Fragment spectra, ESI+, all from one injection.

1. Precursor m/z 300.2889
  57.070/7 C4H9+
  62.060/100 C2H8NO+
  71.085/7 C5H11+
  83.085/5 C6H11+
  85.101/4 C6H13+
  95.085/5 C7H11+
  282.278/4 C18H36NO+
  283.262/10 C18H35O2+
  300.289/15 C18H38NO2+ (precursor)
Which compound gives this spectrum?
[M+H]+ of Palmitoylethanolamide (C18H37NO2); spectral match. CCCCCCCCCCCCCCCC(=O)NCCO Chain, branch and double-bond positions are not determined. Eluted at 7.5 min.

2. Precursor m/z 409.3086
  57.070/19 C4H9+
  69.070/91 C5H9+
  81.070/18 C6H9+
  83.085/30 C6H11+
  95.085/22 C7H11+
  107.085/21 C8H11+
  121.101/16
  131.085/19 C10H11+
  133.101/19 C10H13+
  145.101/25 C11H13+
  147.116/19 C11H15+
  159.116/16 C12H15+
  185.132/15 C14H17+
  267.174/16 C19H23O+
  362.235/27
  381.314/28 C27H41O+
  391.298/35 C28H39O+
  409.309/100 C28H41O2+ (precursor)
What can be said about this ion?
Ion formula probably C28H41O2+. Eluted at 7.2 min.

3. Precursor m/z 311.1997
  69.070/7 C5H9+
  95.085/6 C7H11+
  133.101/6 C10H13+
  175.111/8 C12H15O+
  187.111/18 C13H15O+
  195.116/6 C15H15+
  209.132/14 C16H17+
  210.139/7
  211.147/8 C16H19+
  223.147/11 C17H19+
  227.143/13 C16H19O+
  227.178/8 C17H23+
  255.210/7 C19H27+
  265.194/36 C20H25+
  283.205/69 C20H27O+
  284.208/8
  293.186/14
  311.199/100 C21H27O2+ (precursor)
Annotation?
The ion is C21H27O2+. Eluted at 7.1 min.

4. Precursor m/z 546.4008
  57.070/18 C4H9+
  71.085/45 C5H11+
  85.101/28 C6H13+
  87.044/10 C4H7O2+
  89.059/100
  121.064/30 C8H9O+
  130.086/5
  133.086/66
  147.080/9 C10H11O+
  165.091/21 C10H13O2+
  177.112/21
  209.117/10 C12H17O3+
  247.205/22 C17H27O+
  291.231/31 C19H31O2+
  335.257/7
  403.231/19 C20H35O8+
  505.219/10
  529.355/40
Best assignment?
Ion C29H56NO8+, likely [M+NH4]+ of C29H52O8; structure open. Likely class: Phenol ethers. Eluted at 7.1 min.
Structure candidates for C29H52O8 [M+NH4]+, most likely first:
  CCCCCCCCCc1ccc(OCCOCCOCCOCCOCCOCCOCCO)cc1, p=49%
  CCCCCCC(C)(C)c1ccc(OCCOCCOCCOCCOCCOCCOCCO)cc1, p=6%
  CCC(C)CCC(CC)c1ccc(OCCOCCOCCOCCOCCOCCOCCO)cc1, p=5%
  CC(C)CCCCCCc1ccc(OCCOCCOCCOCCOCCOCCOCCO)cc1, p=3%
  none of these, p=37%

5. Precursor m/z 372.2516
  84.044/17 C4H6NO+
  121.028/11 C7H5O2+
  138.055/8 C7H8NO2+
  149.132/8 C11H17+
  152.070/16 C8H10NO2+
  156.065/13 C7H10NO3+
  161.132/12 C12H17+
  173.132/9 C13H17+
  175.148/9 C13H19+
  177.163/10 C13H21+
  178.086/36 C10H12NO2+
  196.096/90 C10H14NO3+
  203.179/8 C15H23+
  210.112/8 C11H16NO3+
  217.194/15 C16H25+
  229.194/22 C17H25+
  354.241/12 C23H32NO2+
  372.251/100 C23H34NO3+ (precursor)
Identity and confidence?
Ion C23H34NO3+, likely [M+H]+ of C23H33NO3; structure open. Eluted at 7.3 min.

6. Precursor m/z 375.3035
  57.070/6 C4H9+
  69.070/37 C5H9+
  81.070/3 C6H9+
  83.085/9 C6H11+
  95.085/3 C7H11+
  157.101/10 C12H13+
  195.116/5 C15H15+
  197.132/3 C15H17+
  209.132/8 C16H17+
  211.148/4 C16H19+
  221.132/3 C17H17+
  223.147/8 C17H19+
  234.140/3
  235.147/8 C18H19+
  249.163/27 C19H21+
  250.170/17 C19H22+•
  251.178/18 C19H23+
  375.303/100 C28H39+ (precursor)
What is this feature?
The ion is C28H39+. Eluted at 7.1 min.

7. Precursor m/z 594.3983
  101.060/10 C5H9O2+
  101.096/7 C6H13O+
  119.070/6 C5H11O3+
  135.080/86 C9H11O+
  136.084/4
  173.096/40 C12H13O+
  175.111/7 C12H15O+
  175.132/5 C9H19O3+
  191.106/9 C12H15O2+
  235.132/6 C14H19O3+
  253.143/14 C14H21O4+
  309.205/100 C18H29O4+
  310.208/11
What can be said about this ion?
Ion C33H56NO8+, likely [M+NH4]+ of C33H52O8; structure open. Eluted at 7.1 min.
Structure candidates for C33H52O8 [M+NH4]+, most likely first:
  CCCCOCCOCC(O)COc1ccc(C(C)(C)c2ccc(OCC(O)COCCOCCCC)cc2)cc1 (in silico), p=21%
  none of these, p=79%

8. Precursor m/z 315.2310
  133.101/7 C10H13+
  161.132/12 C12H17+
  169.101/8 C13H13+
  171.116/7 C13H15+
  183.116/11 C14H15+
  189.127/8 C13H17O+
  197.132/7 C15H17+
  199.148/6 C15H19+
  210.139/6
  211.148/12 C16H19+
  213.163/7 C16H21+
  223.148/19
  225.163/64 C17H21+
  226.167/7
  241.158/7 C17H21O+
  279.210/13 C21H27+
  297.220/22 C21H29O+
  315.231/100 C21H31O2+ (precursor)
Which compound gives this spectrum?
The ion is C21H31O2+. Eluted at 7.3 min.

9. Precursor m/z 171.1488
  67.054/7 C5H7+
  72.044/36 C3H6NO+
  81.070/5 C6H9+
  83.085/10 C6H11+
  84.044/4 C4H6NO+
  85.028/5
  89.071/64 C3H9N2O+
  100.112/10 C6H14N+
  107.085/7 C8H11+
  109.101/14 C8H13+
  111.044/7
  111.080/5 C7H11O+
  125.059/14
  125.096/5 C8H13O+
  130.050/7
  153.054/4
  153.091/6
  171.149/100 C9H19N2O+ (precursor)
Which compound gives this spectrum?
Ion C9H19N2O+, likely [M+H]+ of C9H18N2O; structure open. Eluted at 7.4 min.
Structure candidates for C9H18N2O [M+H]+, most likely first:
  3-Cyclohexyl-1,1-dimethylurea, CN(C)C(=O)NC1CCCCC1, p=17%
  none of these, p=83%

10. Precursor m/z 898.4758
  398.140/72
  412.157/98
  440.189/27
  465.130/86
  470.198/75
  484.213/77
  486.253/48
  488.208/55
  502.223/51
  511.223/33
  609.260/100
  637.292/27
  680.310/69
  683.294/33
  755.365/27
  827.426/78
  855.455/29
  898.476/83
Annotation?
No annotation. Eluted at 7.4 min.

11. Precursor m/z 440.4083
  57.070/4 C4H9+
  62.060/17 C2H8NO+
  81.070/4 C6H9+
  84.081/3 C5H10N+
  85.065/7 C5H9O+
  102.091/17 C5H12NO+
  123.117/5 C9H15+
  283.262/44 C18H35O2+
  284.266/5
  300.289/12 C18H38NO2+
  340.320/71 C21H42NO2+
  341.323/9
  440.408/100 C27H54NO3+ (precursor)
Best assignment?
Ion C27H54NO3+, likely [M+H]+ of C27H53NO3; structure open. Likely class: Fatty Acyls. Eluted at 7.3 min.
Structure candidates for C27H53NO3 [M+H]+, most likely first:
  CCCCCCCCCCCCCCCC(=O)OCCN1C(C)(C)CC(O)CC1(C)C (in silico), p=20%
  none of these, p=80%

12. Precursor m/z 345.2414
  95.049/4 C6H7O+
  109.101/4 C8H13+
  119.085/4 C9H11+
  123.044/3 C7H7O2+
  211.148/12 C16H19+
  213.163/4 C16H21+
  221.132/4
  239.142/4
  241.158/10 C17H21O+
  253.158/5
  255.174/11 C18H23O+
  271.169/6 C18H23O2+
  273.184/9 C18H25O2+
  277.194/6 C21H25+
  295.205/5 C21H27O+
  309.220/6 C22H29O+
  327.231/4 C22H31O2+
  345.241/100 C22H33O3+ (precursor)
Which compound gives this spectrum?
The ion is C22H33O3+. Eluted at 7.2 min.

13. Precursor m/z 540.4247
  62.060/4
  81.070/14 C6H9+
  84.081/6 C5H10N+
  102.091/29 C5H12NO+
  123.116/39 C9H15+
  283.262/47 C18H35O2+
  284.266/5
  300.289/3
  340.320/100 C21H42NO2+
  341.323/12
  366.335/4 C23H44NO2+
  540.424/51 C31H58NO6+ (precursor)
Which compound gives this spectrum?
The ion is C31H58NO6+. Eluted at 7.4 min.

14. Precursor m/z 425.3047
  57.070/20 C4H9+
  69.070/100 C5H9+
  81.070/32 C6H9+
  83.085/35 C6H11+
  95.085/36 C7H11+
  107.085/22 C8H11+
  109.101/19 C8H13+
  121.101/16
  133.101/17 C10H13+
  145.101/24 C11H13+
  147.117/17 C11H15+
  239.143/31 C17H19O+
  281.154/20 C19H21O2+
  283.169/19 C19H23O2+
  299.163/17 C19H23O3+
  389.283/26 C28H37O+
  407.294/50 C28H39O2+
  425.306/53 C28H41O3+ (precursor)
What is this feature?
The ion is C28H41O3+. Likely class: Steroids and steroid derivatives. Eluted at 7.4 min.

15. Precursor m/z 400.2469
  79.054/10 C6H7+
  81.070/11 C6H9+
  84.044/15 C4H6NO+
  95.085/9 C7H11+
  105.070/23 C8H9+
  107.085/20 C8H11+
  109.101/8 C8H13+
  145.101/29 C11H13+
  152.034/10 C7H6NO3+
  159.116/14 C12H15+
  178.086/16 C10H12NO2+
  188.055/13
  196.096/40 C10H14NO3+
  201.163/100 C15H21+
  202.167/8
  332.185/8 C19H26NO4+
  382.236/17 C24H32NO3+
  400.247/36 C24H34NO4+ (precursor)
What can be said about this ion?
[M+H]+ of C24H33NO4. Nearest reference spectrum Altersetin, CC=CC=CC1C=CC2CC(C)CCC2C1(C)C(O)=C1C(=O)C(C(C)O)N=C1O; the fit is partial, so an isomer is as likely. Alternative with the same formula: CC=CC=CC1C=CC2CC(C)CCC2C1(C)C(=O)c1c(O)[nH]c(C(C)O)c1O. (Organoheterocyclic compounds / Pyrrolines). Eluted at 7.3 min.

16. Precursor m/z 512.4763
  113.096/4 C7H13O+
  170.153/94 C10H20NO+
  171.157/4
  326.304/6 C20H40NO2+
  453.307/5
  495.452/3
  512.477/100 C30H62N3O3+ (precursor)
Annotation?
Ion formula probably C30H62N3O3+. Eluted at 7.1 min.

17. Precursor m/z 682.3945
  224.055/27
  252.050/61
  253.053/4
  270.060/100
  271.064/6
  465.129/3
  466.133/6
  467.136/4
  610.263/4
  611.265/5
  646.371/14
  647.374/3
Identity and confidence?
No annotation. Eluted at 7.4 min.

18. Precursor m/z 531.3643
  89.059/1
  347.255/1 C20H36NaO3+
  361.234/7 C20H34NaO4+
  362.238/1
  445.291/4 C25H42NaO5+
  446.294/1
  500.342/1
  513.354/3 C30H50NaO5+
  531.364/100 C30H52NaO6+ (precursor)
Identity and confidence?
Ion C30H52NaO6+, likely [M+Na]+ of C30H52O6; structure open. Likely class: Prenol lipids. Eluted at 7.1 min.

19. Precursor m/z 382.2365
  81.070/14 C6H9+
  98.023/11 C4H4NO2+
  199.148/11 C15H19+
  211.147/6 C16H19+
  227.143/6 C16H19O+
  239.179/18 C18H23+
  240.187/6 C18H24+•
  258.148/7 C16H20NO2+
  270.148/11 C17H20NO2+
  279.174/7 C20H23O+
  281.189/8 C20H25O+
  288.159/6 C17H22NO3+
  296.164/11 C19H22NO2+
  302.174/14 C18H24NO3+
  314.174/23 C19H24NO3+
  338.210/17 C22H28NO2+
  340.190/10 C21H26NO3+
  382.236/100 C24H32NO3+ (precursor)
Annotation?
The ion is C24H32NO3+. Eluted at 7.3 min.

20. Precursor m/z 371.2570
  69.070/23 C5H9+
  71.013/32 C3H3O2+
  81.070/30 C6H9+
  93.070/23 C7H9+
  107.085/22 C8H11+
  121.064/24 C8H9O+
  147.116/25 C11H15+
  157.101/27 C12H13+
  159.116/26 C12H15+
  171.116/24 C13H15+
  173.132/73 C13H17+
  185.132/24 C14H17+
  189.127/26 C13H17O+
  199.148/30 C15H19+
  213.163/48 C16H21+
  227.127/25
  283.241/62 C21H31+
  353.246/100 C24H33O2+
Identity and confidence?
The ion is C24H35O3+. Eluted at 7.1 min.

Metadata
Sample origin: Alternaria
Mass spectrometer: Q Exactive
Preparation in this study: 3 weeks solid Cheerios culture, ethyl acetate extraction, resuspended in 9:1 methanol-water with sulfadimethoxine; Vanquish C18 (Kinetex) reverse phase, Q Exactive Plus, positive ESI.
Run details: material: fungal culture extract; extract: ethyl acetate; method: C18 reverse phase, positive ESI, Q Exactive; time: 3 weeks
Title: Chemical and Genetic Fungal Diversity
Repository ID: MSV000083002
